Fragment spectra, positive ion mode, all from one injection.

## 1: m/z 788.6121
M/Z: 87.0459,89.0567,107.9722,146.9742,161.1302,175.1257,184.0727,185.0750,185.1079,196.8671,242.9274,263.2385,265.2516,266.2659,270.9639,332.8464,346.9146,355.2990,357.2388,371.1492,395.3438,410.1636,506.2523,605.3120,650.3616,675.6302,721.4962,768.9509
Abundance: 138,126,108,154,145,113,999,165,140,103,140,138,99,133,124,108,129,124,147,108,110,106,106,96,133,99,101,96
ann: -,-,-,-,-,-,-,-,-,-,-,-,C18H33O+,-,-,-,-,C25H39O+,-,-,-,-,-,-,-,-,-,-
Level 3: PC 36:1 | C44H86NO8P | [M+H]+. Elutes at 8.0 min.

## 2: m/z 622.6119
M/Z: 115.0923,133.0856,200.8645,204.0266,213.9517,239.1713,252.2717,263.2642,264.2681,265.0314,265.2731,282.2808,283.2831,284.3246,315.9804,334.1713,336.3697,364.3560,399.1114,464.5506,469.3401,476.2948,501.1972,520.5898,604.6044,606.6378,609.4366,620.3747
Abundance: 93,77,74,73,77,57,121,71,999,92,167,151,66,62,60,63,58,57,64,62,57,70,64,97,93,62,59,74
ann: -,-,-,-,-,-,-,-,C18H34N+,-,-,-,-,-,-,-,-,C24H46NO+,-,-,-,-,-,-,C40H78NO2+ (H2O lost),-,-,-
ceramide; Cer 18:1;O2/22:0; C40H79NO3; [M+H]+. Elutes at 12.9 min.

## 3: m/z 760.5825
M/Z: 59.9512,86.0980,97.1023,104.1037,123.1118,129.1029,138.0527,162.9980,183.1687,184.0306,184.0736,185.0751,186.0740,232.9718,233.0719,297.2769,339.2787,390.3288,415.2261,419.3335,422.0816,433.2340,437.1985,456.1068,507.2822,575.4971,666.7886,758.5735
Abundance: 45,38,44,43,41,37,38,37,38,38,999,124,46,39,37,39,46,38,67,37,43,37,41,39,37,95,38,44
ann: -,-,-,-,-,-,-,-,-,-,-,-,C8H12NO4+,-,-,-,-,-,-,-,-,-,-,-,-,C37H67O4+,-,-
[M+H]+ of PC 34:1, C42H82NO8P (rule-based lipid annotation). Sum composition; the individual chains are not resolved. Elutes at 8.6 min.

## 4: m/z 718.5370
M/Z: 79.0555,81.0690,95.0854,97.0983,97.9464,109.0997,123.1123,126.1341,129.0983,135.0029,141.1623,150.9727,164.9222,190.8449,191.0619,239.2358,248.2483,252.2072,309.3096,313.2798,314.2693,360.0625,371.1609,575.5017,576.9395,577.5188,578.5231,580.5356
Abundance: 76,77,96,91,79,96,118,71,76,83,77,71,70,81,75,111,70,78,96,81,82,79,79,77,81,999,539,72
ann: -,C6H9+,C7H11+,-,-,C8H13+,-,-,-,-,C10H21+,-,-,-,-,C16H31O+,-,-,-,-,C18H36NO3+,-,-,C37H67O4+,-,C37H69O4+,C33H73NO4P+,-
The ion is C39H77NO8P+. Likely class: Glycerophospholipids. Estimated probability 1.00. Elutes at 6.8 min.

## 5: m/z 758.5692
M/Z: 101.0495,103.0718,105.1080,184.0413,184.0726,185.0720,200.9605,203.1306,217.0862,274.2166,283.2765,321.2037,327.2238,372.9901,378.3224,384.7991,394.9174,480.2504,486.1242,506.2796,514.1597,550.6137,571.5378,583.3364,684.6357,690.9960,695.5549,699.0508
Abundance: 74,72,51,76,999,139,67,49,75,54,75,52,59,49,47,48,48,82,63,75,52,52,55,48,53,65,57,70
ann: -,-,-,-,-,-,-,-,C13H13O3+,C18H28NO+,-,C19H29O4+,-,-,C20H44NO5+,-,-,-,-,-,-,-,-,-,-,-,-,-
Lipid: PC 34:2 (C42H80NO8P, [M+H]+). Sum composition; the individual chains are not resolved. Elutes at 8.4 min.

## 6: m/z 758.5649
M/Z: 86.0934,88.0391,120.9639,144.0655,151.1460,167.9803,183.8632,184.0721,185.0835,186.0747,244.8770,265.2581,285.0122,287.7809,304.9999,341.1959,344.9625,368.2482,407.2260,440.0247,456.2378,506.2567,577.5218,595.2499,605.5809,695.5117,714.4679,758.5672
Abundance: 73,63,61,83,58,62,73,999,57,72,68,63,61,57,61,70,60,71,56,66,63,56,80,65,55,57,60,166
ann: -,C3H6NO2+,-,C6H10NO3+,-,-,-,-,-,-,-,-,-,-,-,-,-,-,-,-,-,-,-,-,-,-,-,C42H81NO8P+ precursor
phosphatidylcholine; PC 34:2; C42H80NO8P; [M+H]+. Sum composition; the individual chains are not resolved. Elutes at 8.0 min.

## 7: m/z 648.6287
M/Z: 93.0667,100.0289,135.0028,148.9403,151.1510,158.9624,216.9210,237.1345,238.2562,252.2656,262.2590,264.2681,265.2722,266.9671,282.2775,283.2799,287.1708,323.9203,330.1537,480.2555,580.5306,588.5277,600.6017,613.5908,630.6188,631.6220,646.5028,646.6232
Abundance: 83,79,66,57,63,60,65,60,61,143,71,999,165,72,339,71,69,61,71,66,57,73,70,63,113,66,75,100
ann: -,-,-,-,-,-,-,-,-,C17H34N+,-,C18H34N+,-,-,C18H36NO+,-,-,-,-,-,-,-,C41H78NO+ (CH4O2 lost),C42H77O2+ (H2O + NH3 lost),C42H80NO2+ (H2O lost),-,-,-
[M+H]+ of Cer 18:1;O2/24:1, C42H81NO3 (rule-based lipid annotation). Elutes at 12.6 min.

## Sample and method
Mass spectrometer: maXis
This injection: run type: blank
Study: 3D WinCF Tubes
Repository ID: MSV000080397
